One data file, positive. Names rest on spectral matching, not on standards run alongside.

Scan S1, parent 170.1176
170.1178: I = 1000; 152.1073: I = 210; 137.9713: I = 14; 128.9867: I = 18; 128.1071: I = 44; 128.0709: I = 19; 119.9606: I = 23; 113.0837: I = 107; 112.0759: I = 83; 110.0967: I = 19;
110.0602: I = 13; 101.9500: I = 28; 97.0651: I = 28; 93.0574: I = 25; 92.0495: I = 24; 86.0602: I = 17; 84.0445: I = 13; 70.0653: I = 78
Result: C9H16NO2+; most likely C9H15NO2 as [M+H]+. No structure assigned. (p = 0.85). Observed at 131 s.
Peaks:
- m/z 170.1178 C9H16NO2+ (precursor)
- m/z 152.1073 C9H14NO+
- m/z 128.1071 C7H14NO+
- m/z 128.0709 C6H10NO2+
- m/z 112.0759 C6H10NO+
- m/z 110.0967 C7H12N+
- m/z 110.0602 C6H8NO+
- m/z 97.0651 C6H9O+
- m/z 93.0574 C6H7N+•
- m/z 92.0495 C6H6N+
- m/z 86.0602 C4H8NO+
- m/z 84.0445 C4H6NO+
- m/z 70.0653 C4H8N+

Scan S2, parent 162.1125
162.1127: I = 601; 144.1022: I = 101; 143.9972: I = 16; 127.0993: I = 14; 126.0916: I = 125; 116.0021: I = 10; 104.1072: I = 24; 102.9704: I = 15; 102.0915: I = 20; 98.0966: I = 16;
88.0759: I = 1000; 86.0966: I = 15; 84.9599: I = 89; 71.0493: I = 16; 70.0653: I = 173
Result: The ion is C7H16NO3+. (p = 1.00). Observed at 131 s.
Peaks:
- m/z 162.1127 C7H16NO3+ (precursor)
- m/z 144.1022 C7H14NO2+
- m/z 126.0916 C7H12NO+
- m/z 88.0759 C4H10NO+
- m/z 70.0653 C4H8N+

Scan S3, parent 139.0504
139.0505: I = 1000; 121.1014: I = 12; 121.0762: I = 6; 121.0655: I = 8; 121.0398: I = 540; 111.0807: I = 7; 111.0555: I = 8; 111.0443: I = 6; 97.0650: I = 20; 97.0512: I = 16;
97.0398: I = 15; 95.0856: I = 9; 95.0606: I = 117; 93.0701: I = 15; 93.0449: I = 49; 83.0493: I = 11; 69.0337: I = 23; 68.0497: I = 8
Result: Urocanic acid, C6H6N2O2, [M+H]+, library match (level 2). SMILES O=C(O)C=Cc1cnc[nH]1 Isomers are not excluded. Belongs to Azoles. Observed at 133 s.
Peaks:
- m/z 139.0505 C6H7N2O2+ (precursor)
- m/z 121.0398 C6H5N2O+
- m/z 97.0398 C4H5N2O+
- m/z 95.0606 C5H7N2+
- m/z 93.0449 C5H5N2+
- m/z 68.0497 C4H6N+

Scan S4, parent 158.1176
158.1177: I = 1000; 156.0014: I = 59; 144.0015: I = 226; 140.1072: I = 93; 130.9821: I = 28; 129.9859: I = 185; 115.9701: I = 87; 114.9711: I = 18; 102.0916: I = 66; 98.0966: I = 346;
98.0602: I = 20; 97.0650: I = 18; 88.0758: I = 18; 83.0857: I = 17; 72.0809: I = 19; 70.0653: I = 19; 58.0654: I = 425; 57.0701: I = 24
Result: The ion is C8H16NO2+. (p = 0.98). Observed at 132 s.
Peaks:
- m/z 158.1177 C8H16NO2+ (precursor)
- m/z 140.1072 C8H14NO+
- m/z 102.0916 C5H12NO+
- m/z 98.0966 C6H12N+
- m/z 98.0602 C5H8NO+
- m/z 97.0650 C6H9O+
- m/z 88.0758 C4H10NO+
- m/z 83.0857 C6H11+
- m/z 72.0809 C4H10N+
- m/z 70.0653 C4H8N+
- m/z 58.0654 C3H8N+
- m/z 57.0701 C4H9+

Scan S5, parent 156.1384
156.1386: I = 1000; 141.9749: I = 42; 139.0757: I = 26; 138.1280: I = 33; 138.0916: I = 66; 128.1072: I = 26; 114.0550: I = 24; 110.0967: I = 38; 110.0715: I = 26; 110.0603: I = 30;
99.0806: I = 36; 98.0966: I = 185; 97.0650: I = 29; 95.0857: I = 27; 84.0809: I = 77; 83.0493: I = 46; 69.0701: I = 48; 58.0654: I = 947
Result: The ion is C9H18NO+. (p = 1.00). Observed at 136 s.
Peaks:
- m/z 156.1386 C9H18NO+ (precursor)
- m/z 110.0967 C7H12N+
- m/z 98.0966 C6H12N+
- m/z 84.0809 C5H10N+
- m/z 83.0493 C5H7O+
- m/z 69.0701 C5H9+
- m/z 58.0654 C3H8N+

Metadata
Mass spectrometer: Q Exactive HF
Setting: river, Luxembourg monitoring
Method: LC-HRMS Q Exactive HF, positive mode
Extract: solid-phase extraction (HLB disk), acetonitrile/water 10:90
Material: river surface water
Title: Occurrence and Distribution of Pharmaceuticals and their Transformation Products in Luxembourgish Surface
